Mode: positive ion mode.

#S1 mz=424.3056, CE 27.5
214.1803; 100.0 C12H24NO2+ | 116.1074; 14.7 C6H14NO+ | 424.3087; 14.3 precursor | 196.1698; 10.3 C12H22NO+ | 326.2327; 5.1 C18H32NO4+ (C6H10O lost) | 81.0706; 4.8 C6H9+ | 71.0856; 4.4 C5H11+ | 147.1169; 3.9 | 67.0544; 3.5 | 154.1590; 3.2 | 86.0607; 3.1 | 98.0969; 2.7 | 119.0859; 2.6 | 99.0810; 2.3 | 95.0862; 2.1 | 91.0546; 2.0 | 166.1595; 2.0
Interpretation: Composition C24H42NO5+; not identified further. (p = 0.95).

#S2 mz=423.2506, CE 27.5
311.2591; 100.0 C19H35O3+ | 113.0002; 86.8 CH6O4P+ | 169.0262; 69.4 C4H10O5P+ | 69.0707; 50.1 C5H9+ | 95.0860; 34.7 C7H11+ | 55.0551; 33.0 C4H7+ | 83.0862; 30.9 C6H11+ | 81.0707; 30.3 C6H9+ | 119.0857; 25.5 C9H11+ | 109.1018; 24.9 C8H13+ | 107.0860; 24.3 C8H11+ | 405.3126; 24.0 | 93.0705; 23.5 C7H9+ | 121.1014; 20.1 C9H13+ | 67.0551; 19.2 C5H7+ | 105.0704; 18.6 C8H9+ | 97.1018; 17.5 C7H13+ | 159.1169; 14.0 C12H15+ | 57.0345; 13.8 C3H5O+ | 133.1011; 13.8 C10H13+ | 91.0547; 12.8 C7H7+ | 79.0549; 12.0 C6H7+
Interpretation: Ion C20H40O7P+, likely [M+H]+ of C20H39O7P; structure open. Likely class: Glycerophospholipids. (p = 0.94).
Possible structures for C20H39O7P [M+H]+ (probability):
CCCCCCC=CCCCCCCCC(=O)OCC(O)COP(=O)(O)OC (in silico): 18%
other: 82%

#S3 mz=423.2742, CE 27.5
67.0551; 100.0 C5H7+ | 81.0707; 88.3 C6H9+ | 93.0705; 82.1 C7H9+ | 79.0550; 77.4 C6H7+ | 97.0290; 75.2 C5H5O2+ | 95.0862; 70.2 C7H11+ | 127.0393; 62.2 C6H7O3+ | 99.0447; 52.0 C5H7O2+ | 121.1016; 48.8 C9H13+ | 109.1017; 47.4 C8H13+ | 91.0549; 41.6 C7H7+ | 107.0861; 39.8 C8H11+ | 105.0704; 35.9 C8H9+ | 81.0342; 35.7 C5H5O+ | 135.1170; 34.4 C10H15+ | 69.0344; 34.1 C4H5O+ | 261.2218; 31.9 C18H29O+ | 119.0860; 27.4 C9H11+ | 109.0289; 23.8 C6H5O2+ | 131.0859; 23.7 C10H11+ | 69.0708; 23.2 C5H9+ | 133.1015; 23.1 C10H13+
Interpretation: Composition C24H39O6+; not identified further. (p = 0.99).

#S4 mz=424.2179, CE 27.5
227.1279; 100.0 C12H19O4+ | 169.0861; 54.8 C9H13O3+ | 107.0860; 24.5 C8H11+ | 163.1118; 19.9 C11H15O+ | 181.1225; 13.6 C11H17O2+ | 95.0861; 11.1 C7H11+ | 167.1071; 10.9 C10H15O2+ | 209.1174; 9.7 C12H17O3+ | 93.0707; 9.2 C7H9+ | 145.1013; 8.6 C11H13+ | 191.1070; 8.6 C12H15O2+ | 121.1015; 8.1 C9H13+ | 69.0708; 6.9 C5H9+ | 81.0707; 6.8 C6H9+ | 105.0704; 6.7 C8H9+ | 97.0653; 6.3 C6H9O+ | 55.0186; 5.4 C3H3O+ | 123.0808; 5.4 C8H11O+ | 135.1167; 5.2 C10H15+ | 99.0447; 4.6 C5H7O2+ | 109.0654; 4.4 C7H9O+ | 113.0603; 4.4 C6H9O2+
Interpretation: Composition C18H34NO10+; not identified further. (p = 1.00).

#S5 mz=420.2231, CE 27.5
223.1331; 100.0 C13H19O3+ | 121.1015; 49.9 C9H13+ | 137.0963; 44.7 C9H13O+ | 385.1862; 17.8 C19H29O8+ (H2O + NH3 lost) | 85.0292; 15.6 C4H5O2+ | 149.0600; 15.4 C9H9O2+ | 136.0622; 13.9 | 154.0863; 11.1 C8H12NO2+ | 121.0651; 10.9 C8H9O+ | 205.1225; 10.7 C13H17O2+ | 135.1169; 9.2 C10H15+ | 93.0706; 9.0 C7H9+ | 163.1120; 8.4 C11H15O+ | 145.1011; 8.1 C11H13+ | 69.0343; 7.8 C4H5O+ | 107.0859; 6.5 C8H11+ | 81.0342; 6.1 C5H5O+ | 95.0860; 6.1 C7H11+ | 105.0701; 5.4 C8H9+ | 81.0706; 5.0 C6H9+ | 127.0391; 5.0 C6H7O3+ | 159.1170; 4.9 C12H15+
Interpretation: Ion C19H34NO9+, likely [M+NH4]+ of C19H30O9; structure open. (p = 0.98).
Possible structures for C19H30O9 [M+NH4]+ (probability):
CC1CC(OC(=O)CC(C)(O)CC(=O)O)CC(C)(C)C1(O)C=CC(O)C(=O)O: 6%
CC(=O)C(=O)C=C1C(C)(C)CC(OC2OC(CO)C(O)C(O)C2O)CC1(C)O: 4%
CC(=O)C(=O)C=C1C(C)(C)CC(O)CC1(C)OC1OC(CO)C(O)C(O)C1O: 4%
other: 86%

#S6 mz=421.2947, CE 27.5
119.0858; 100.0 C9H11+ | 299.2369; 83.4 C21H31O+ | 95.0861; 77.8 C7H11+ | 317.2477; 74.9 C21H33O2+ | 281.2256; 73.4 | 361.1801; 72.5 | 81.0707; 69.9 C6H9+ | 377.1756; 62.3 | 105.0702; 61.2 C8H9+ | 149.0966; 61.2 C10H13O+ | 91.0547; 59.5 C7H7+ | 67.0550; 57.6 C5H7+ | 95.0497; 51.6 C6H7O+ | 329.2107; 50.7 | 93.0705; 47.0 C7H9+ | 169.1014; 45.5 C13H13+ | 109.1016; 44.8 C8H13+ | 107.0861; 42.4 C8H11+ | 143.0858; 41.0 C11H11+ | 79.0548; 40.5 C6H7+ | 347.1629; 40.5 | 131.0856; 39.3 C10H11+
Interpretation: Composition C25H41O5+; not identified further. (p = 0.99).

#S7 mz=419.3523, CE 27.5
153.0547; 100.0 C8H9O3+ | 419.3523; 35.1 precursor | 125.0600; 9.7 C7H9O2+ | 141.0547; 4.2 C7H9O3+ | 99.0446; 3.4 | 111.0446; 3.0
Interpretation: Ion C27H47O3+, likely [M+H]+ of C27H46O3; structure open. (p = 0.90).
Possible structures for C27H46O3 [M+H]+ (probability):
CCCCCCCCCCCCCCCCCCCCC1=CC(=O)C=C(OC)C1=O (in silico): 8%
COc1c(O)cc(O)cc1CCC(C)CCCC(C)CCCC(C)CCC=C(C)C: 4%
other: 88%

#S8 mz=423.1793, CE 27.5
293.1167; 100.0 C11H21N2O5S+ | 149.0745; 44.9 C5H13N2OS+ | 405.1712; 33.0 C17H29N2O7S+ (H2O lost) | 102.0377; 23.8 C4H8NS+ | 126.0552; 17.1 C6H8NO2+ | 78.0379; 15.7 C2H8NS+ | 103.0395; 15.7 C4H7O3+ | 131.0639; 14.7 C5H11N2S+ | 132.0480; 13.1 C5H10NOS+ | 180.0658; 12.7 C9H10NO3+ | 85.0291; 11.0 C4H5O2+ | 72.0452; 10.9 C3H6NO+ | 127.0393; 8.3 C6H7O3+ | 405.1248; 8.3 | 61.0115; 8.1 C2H5S+ | 327.0982; 6.3 | 109.0289; 6.2 C6H5O2+ | 167.0704; 5.8 C9H11O3+ | 99.0448; 5.7 C5H7O2+ | 88.0223; 4.8 C3H6NS+ | 142.0867; 4.6 C7H12NO2+ | 99.0559; 4.1 C4H7N2O+
Interpretation: Ion C17H31N2O8S+, likely [M+H]+ of C17H30N2O8S; structure open. (p = 0.97).
Possible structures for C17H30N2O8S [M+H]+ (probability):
CC(C)(CO)C(O)C(=O)NCCC(=O)NCCSC(=O)CC(O)CCC(=O)O: 11%
CC(O)(CC(=O)O)CC(=O)SCCNC(=O)CCNC(=O)C(O)C(C)(C)CO (in silico): 5%
other: 84%

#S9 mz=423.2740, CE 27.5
67.0551; 100.0 C5H7+ | 423.2737; 60.5 precursor | 81.0706; 58.4 C6H9+ | 109.1016; 48.4 C8H13+ | 93.0705; 47.8 C7H9+ | 79.0549; 46.3 C6H7+ | 119.0859; 40.1 C9H11+ | 95.0861; 33.8 C7H11+ | 107.0859; 32.2 C8H11+ | 147.0805; 31.8 C10H11O+ | 105.0703; 31.5 C8H9+ | 171.1169; 30.0 C13H15+ | 91.0548; 29.4 C7H7+ | 131.0858; 27.3 C10H11+ | 133.1012; 26.2 C10H13+ | 81.0343; 25.4 C5H5O+ | 157.1013; 24.2 C12H13+ | 145.1013; 23.4 C11H13+ | 117.0702; 21.5 C9H9+ | 159.0802; 19.5 C11H11O+ | 405.2047; 18.9 | 149.1326; 18.2 C11H17+
Interpretation: Composition C24H39O6+; not identified further. (p = 0.99).

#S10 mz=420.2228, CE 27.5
223.1331; 100.0 C13H19O3+ | 147.1170; 70.7 C11H15+ | 93.0705; 66.5 C7H9+ | 105.0704; 61.5 C8H9+ | 177.1277; 42.4 C12H17O+ | 85.0291; 40.0 C4H5O2+ | 159.1166; 32.6 C12H15+ | 95.0860; 29.5 C7H11+ | 111.0808; 28.3 C7H11O+ | 205.1224; 26.4 C13H17O2+ | 83.0499; 23.2 C5H7O+ | 121.0648; 15.4 C8H9O+ | 69.9257; 14.2 | 91.0545; 13.3 C7H7+ | 167.0704; 12.3 C9H11O3+ | 139.0751; 11.8 C8H11O2+ | 175.1114; 11.6 C12H15O+ | 69.0342; 11.5 C4H5O+ | 95.0495; 10.5 C6H7O+ | 55.0186; 9.4 C3H3O+ | 109.0652; 9.3 C7H9O+ | 107.0857; 9.1 C8H11+
Interpretation: Composition C19H34NO9+; not identified further. (p = 1.00).

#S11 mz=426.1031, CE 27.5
178.0500; 100.0 C9H8NO3+ | 143.0704; 9.0 C7H11O3+ | 161.0810; 6.0 C7H13O4+ | 69.0707; 5.3 C5H9+ | 85.0291; 5.0 C4H5O2+ | 127.0392; 4.8 C6H7O3+ | 125.0600; 4.4 C7H9O2+ | 81.0342; 4.3 C5H5O+ | 109.0289; 3.9 | 132.0446; 3.9 | 69.0343; 3.7 | 287.1125; 2.9 | 97.0289; 2.7 | 426.1017; 2.6 precursor | 97.0654; 2.2 | 269.1021; 2.2 | 115.0756; 2.0
Interpretation: Composition C18H20NO11+; not identified further. (p = 0.99).

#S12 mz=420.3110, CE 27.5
420.3110; 100.0 precursor | 160.0970; 90.1 C7H14NO3+ | 142.0864; 58.4 C7H12NO2+ | 70.0660; 54.1 C4H8N+ | 114.0917; 29.4 C6H12NO+ | 114.0554; 24.1 C5H8NO2+ | 93.0705; 8.9 C7H9+ | 86.0607; 8.4 C4H8NO+ | 67.0551; 8.2 C5H7+ | 81.0707; 6.5 C6H9+ | 79.0549; 6.1 C6H7+ | 95.0862; 4.9 C7H11+ | 91.0550; 3.6 | 107.0858; 3.6 | 55.0551; 3.4 | 56.0504; 3.3 | 121.1014; 3.2 | 69.0707; 2.8 | 96.0811; 2.6 | 319.2630; 2.6 | 68.0502; 2.2
Interpretation: Ion C25H42NO4+, likely [M+H]+ of C25H41NO4; structure open. (p = 0.95).

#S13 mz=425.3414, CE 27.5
425.3413; 100.0 precursor | 109.1016; 82.7 C8H13+ | 157.1013; 51.4 C12H13+ | 159.1170; 45.0 C12H15+ | 119.0859; 44.0 C9H11+ | 271.2056; 43.3 C19H27O+ | 147.0805; 37.5 C10H11O+ | 81.0706; 36.5 C6H9+ | 133.1013; 35.2 C10H13+ | 67.0551; 33.3 C5H7+ | 95.0861; 32.3 C7H11+ | 105.0704; 31.1 C8H9+ | 145.1013; 29.9 C11H13+ | 407.3304; 28.1 | 107.0859; 27.0 C8H11+ | 183.1169; 25.3 C14H15+ | 253.1952; 25.1 C19H25+ | 121.1015; 23.9 C9H13+ | 171.1170; 23.5 C13H15+ | 131.0857; 23.0 C10H11+ | 91.0548; 22.1 C7H7+ | 93.0705; 21.6 C7H9+
Interpretation: Composition C29H45O2+; not identified further. (p = 0.97).

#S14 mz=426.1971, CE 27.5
104.0711; 100.0 C4H10NO2+ | 87.0447; 56.8 C4H7O2+ | 86.0607; 16.5 C4H8NO+ | 69.0343; 9.5 C4H5O+ | 246.0525; 4.0 | 220.0463; 2.1 | 85.0289; 2.0
Interpretation: Tentative composition C17H32NO11+. (p = 0.78).

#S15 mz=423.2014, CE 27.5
97.0290; 100.0 C5H5O2+ | 135.1170; 78.5 C10H15+ | 109.1016; 74.8 C8H13+ | 193.1589; 62.9 C13H21O+ | 127.0393; 56.5 C6H7O3+ | 211.1693; 48.7 C13H23O2+ | 109.0288; 38.0 C6H5O2+ | 119.0858; 34.2 C9H11+ | 175.1483; 32.9 C13H19+ | 95.0861; 27.6 C7H11+ | 81.0342; 20.6 C5H5O+ | 107.0860; 20.2 C8H11+ | 213.0394; 19.1 C9H9O6+ | 67.0551; 18.0 C5H7+ | 81.0706; 17.2 C6H9+ | 133.1014; 16.3 C10H13+ | 83.0498; 14.8 C5H7O+ | 123.0807; 14.7 C8H11O+ | 137.0963; 14.2 C9H13O+ | 93.0705; 11.8 C7H9+ | 69.0707; 11.6 C5H9+ | 121.1014; 11.5 C9H13+
Interpretation: Composition C22H31O8+; not identified further. (p = 0.99).

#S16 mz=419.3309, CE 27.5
419.3312; 100.0 precursor | 109.1016; 19.4 C8H13+ | 95.0862; 17.2 C7H11+ | 107.0860; 16.3 C8H11+ | 81.0706; 16.0 C6H9+ | 119.0860; 11.6 C9H11+ | 105.0704; 10.9 C8H9+ | 145.1014; 10.7 C11H13+ | 171.1172; 10.0 C13H15+ | 93.0704; 9.4 C7H9+ | 159.1171; 9.4 C12H15+ | 121.1014; 9.3 C9H13+ | 133.1015; 8.9 C10H13+ | 67.0551; 8.1 C5H7+ | 135.1167; 8.1 C10H15+ | 69.0707; 7.7 C5H9+ | 157.1014; 7.7 C12H13+ | 213.1639; 7.0 C16H21+ | 161.1329; 6.7 C12H17+ | 123.1175; 6.5 C9H15+ | 173.1327; 6.3 C13H17+ | 211.1482; 6.3 C16H19+
Interpretation: Tentative composition C30H43O+. (p = 0.76).

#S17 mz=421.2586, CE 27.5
421.2580; 100.0 precursor | 329.2114; 83.9 C21H29O3+ (C3H8O3 lost) | 67.0551; 59.2 C5H7+ | 95.0497; 59.0 C6H7O+ | 403.2471; 57.9 | 91.0548; 50.8 C7H7+ | 119.0859; 42.9 C9H11+ | 81.0706; 37.3 C6H9+ | 79.0550; 37.2 C6H7+ | 93.0705; 35.1 C7H9+ | 109.1015; 31.4 C8H13+ | 105.0703; 30.3 C8H9+ | 95.0861; 29.5 C7H11+ | 121.0651; 27.9 C8H9O+ | 403.1901; 27.3 | 55.0551; 26.2 C4H7+ | 131.0857; 23.9 C10H11+ | 157.1013; 22.6 C12H13+ | 117.0702; 22.3 C9H9+ | 81.0343; 22.0 C5H5O+ | 107.0496; 21.0 C7H7O+ | 129.0701; 19.3 C10H9+
Interpretation: Composition C24H37O6+; not identified further. (p = 0.99).

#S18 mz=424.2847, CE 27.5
424.2855; 100.0 precursor | 332.2220; 91.1 C20H30NO3+ (C7H8 lost) | 154.0864; 31.6 C8H12NO2+ | 105.0703; 31.3 C8H9+ | 119.0859; 24.2 C9H11+ | 70.0660; 20.3 C4H8N+ | 145.1012; 20.1 C11H13+ | 131.0856; 18.9 C10H11+ | 128.0709; 17.9 C6H10NO2+ | 194.1185; 17.7 C11H16NO2+ | 91.0549; 15.1 C7H7+ | 133.1012; 14.3 C10H13+ | 93.0705; 13.8 C7H9+ | 100.0761; 12.9 C5H10NO+ | 107.0860; 12.9 C8H11+ | 143.0857; 12.5 C11H11+ | 157.1015; 12.4 C12H13+ | 173.1329; 11.0 C13H17+ | 406.2763; 10.6 C27H36NO2+ (H2O lost) | 81.0706; 10.4 C6H9+ | 79.0549; 10.2 C6H7+ | 314.2106; 9.5
Interpretation: Composition C27H38NO3+; not identified further. (p = 0.99).

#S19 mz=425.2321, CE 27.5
147.0806; 100.0 C10H11O+ | 149.0963; 90.1 C10H13O+ | 119.0859; 87.8 C9H11+ | 161.0963; 84.3 C11H13O+ | 425.2324; 68.0 precursor | 407.2220; 56.3 C26H31O4+ (H2O lost) | 157.1014; 55.9 C12H13+ | 159.1171; 53.6 C12H15+ | 183.1170; 49.8 C14H15+ | 133.1015; 42.7 C10H13+ | 95.0498; 38.5 C6H7O+ | 91.0549; 37.3 C7H7+ | 171.1170; 37.3 C13H15+ | 105.0703; 31.3 C8H9+ | 163.0755; 27.5 C10H11O2+ | 129.0701; 27.3 C10H9+ | 145.1014; 25.9 C11H13+ | 375.1952; 25.6 | 117.0704; 25.3 C9H9+ | 159.0808; 25.3 C11H11O+ | 131.0858; 24.9 C10H11+ | 55.0188; 23.2 C3H3O+
Interpretation: Tentative composition C26H33O5+. (p = 0.90).

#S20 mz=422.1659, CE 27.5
169.0497; 100.0 C8H9O4+ | 243.0864; 82.1 C11H15O6+ | 116.0710; 66.2 | 125.0600; 33.4 C7H9O2+ | 93.0341; 27.7 C6H5O+ | 151.0392; 26.8 C8H7O3+ | 111.0445; 24.9 C6H7O2+ | 85.0291; 15.4 C4H5O2+ | 57.0344; 14.7 C3H5O+ | 70.0660; 12.5 | 98.0607; 12.0 | 154.0259; 11.1 C7H6O4+• | 65.0395; 10.9 C5H5+ | 75.0449; 8.0 C3H7O2+ | 97.0290; 6.7 C5H5O2+ | 127.0396; 6.3 C6H7O3+ | 100.0761; 5.9 | 110.0367; 5.3 | 225.0761; 5.3 C11H13O5+ | 69.0343; 4.7 C4H5O+ | 81.0342; 3.9 | 69.9024; 3.8
Interpretation: Composition C17H28NO11+; not identified further. (p = 0.99).

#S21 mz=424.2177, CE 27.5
227.1278; 100.0 C12H19O4+ | 191.1067; 57.2 C12H15O2+ | 285.0966; 28.1 | 159.0654; 27.4 C7H11O4+ | 141.0547; 27.1 C7H9O3+ | 109.0288; 26.0 C6H5O2+ | 173.0963; 25.3 C12H13O+ | 127.0392; 24.3 C6H7O3+ | 99.0446; 19.2 C5H7O2+ | 113.0601; 18.2 C6H9O2+ | 209.1174; 16.2 C12H17O3+ | 155.0857; 15.6 C12H11+ | 85.0291; 13.0 C4H5O2+ | 97.0290; 12.6 C5H5O2+ | 71.0499; 12.1 C4H7O+ | 81.0342; 10.4 C5H5O+ | 95.0499; 10.4 C6H7O+ | 145.1015; 10.2 C11H13+ | 69.0706; 9.5 C5H9+ | 107.0497; 8.4 C7H7O+ | 141.0908; 7.7 C8H13O2+ | 163.1124; 7.6 C11H15O+
Interpretation: Ion C18H34NO10+, likely [M+NH4]+ of C18H30O10; structure open. (p = 0.99).

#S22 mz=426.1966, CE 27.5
127.0392; 100.0 C6H7O3+ | 103.0395; 76.7 C4H7O3+ | 145.0496; 76.6 C6H9O4+ | 85.0291; 69.7 C4H5O2+ | 163.0602; 48.5 C6H11O5+ | 99.0445; 38.1 C5H7O2+ | 97.0290; 33.5 C5H5O2+ | 109.0288; 24.3 C6H5O2+ | 81.0341; 18.7 C5H5O+ | 69.0344; 15.6 C4H5O+ | 178.0499; 12.9 C9H8NO3+ | 143.1066; 12.6 C8H15O2+ | 264.0874; 12.3 | 307.1018; 9.2 | 95.0608; 9.1 | 271.0813; 9.0 | 289.0918; 8.4 | 71.0501; 7.8 C4H7O+ | 141.0547; 7.3 C7H9O3+ | 53.0393; 7.0 C4H5+ | 55.0551; 6.2 C4H7+ | 117.0549; 5.8 C5H9O3+
Interpretation: Ion C17H32NO11+, likely [M+NH4]+ of C17H28O11; structure open. (p = 0.98).

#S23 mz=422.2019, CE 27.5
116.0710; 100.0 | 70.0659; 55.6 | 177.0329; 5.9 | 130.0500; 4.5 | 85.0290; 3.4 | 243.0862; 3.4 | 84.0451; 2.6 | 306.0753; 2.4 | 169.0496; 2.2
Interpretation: Unknown.

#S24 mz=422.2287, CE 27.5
86.0971; 100.0 C5H12N+ | 239.1392; 15.1 C12H19N2O3+ | 120.0812; 13.3 C8H10N+ | 279.1704; 12.2 C15H23N2O3+ | 74.0609; 8.0 | 166.0866; 7.2 C9H12NO2+ | 126.0554; 6.0 | 195.1132; 3.3 | 56.0504; 2.4 C3H6N+
Interpretation: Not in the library, but it fragments like 2-[(2R)-2-[(2R)-2-formamido-4-(methylsulfanyl)butanamido]-4-methylpentanamido]-3-phenylpropanoic acid (CSCCC(NC=O)C(=O)NC(CC(C)C)C(=O)NC(Cc1ccccc1)C(=O)O) offset by -15.9772 = +O -S. That gives C21H31N3O6 ([M+H]+). The formula is firmer than the structure. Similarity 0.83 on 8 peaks.

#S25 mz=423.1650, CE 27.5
261.1123; 100.0 C15H17O4+ | 243.1018; 32.2 C15H15O3+ | 197.0962; 15.1 C14H13O+ | 169.1013; 11.3 C13H13+ | 156.0936; 10.7 C12H12+• | 95.0497; 10.3 C6H7O+ | 187.0755; 9.3 C12H11O2+ | 143.0857; 8.9 C11H11+ | 199.1121; 7.7 C14H15O+ | 85.0291; 7.6 C4H5O2+ | 171.1170; 7.4 C13H15+ | 119.0859; 6.0 C9H11+ | 141.0701; 5.6 C11H9+ | 81.0342; 5.5 C5H5O+ | 91.0548; 5.2 C7H7+ | 155.0858; 5.2 C12H11+ | 215.0704; 5.2 C13H11O3+ | 129.0699; 5.1 C10H9+ | 215.1065; 5.1 C14H15O2+ | 154.0779; 5.0 | 69.0343; 4.7 C4H5O+ | 181.1012; 4.7 C14H13+
Interpretation: Ion C21H27O9+, likely [M+H]+ of C21H26O9; structure open. (p = 0.92).

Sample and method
Species named by the depositors: Melia azedarach
MS platform: Q Exactive
Data set: Reference metabolome of Melia azedarach, several tissues, redundant spectra removed
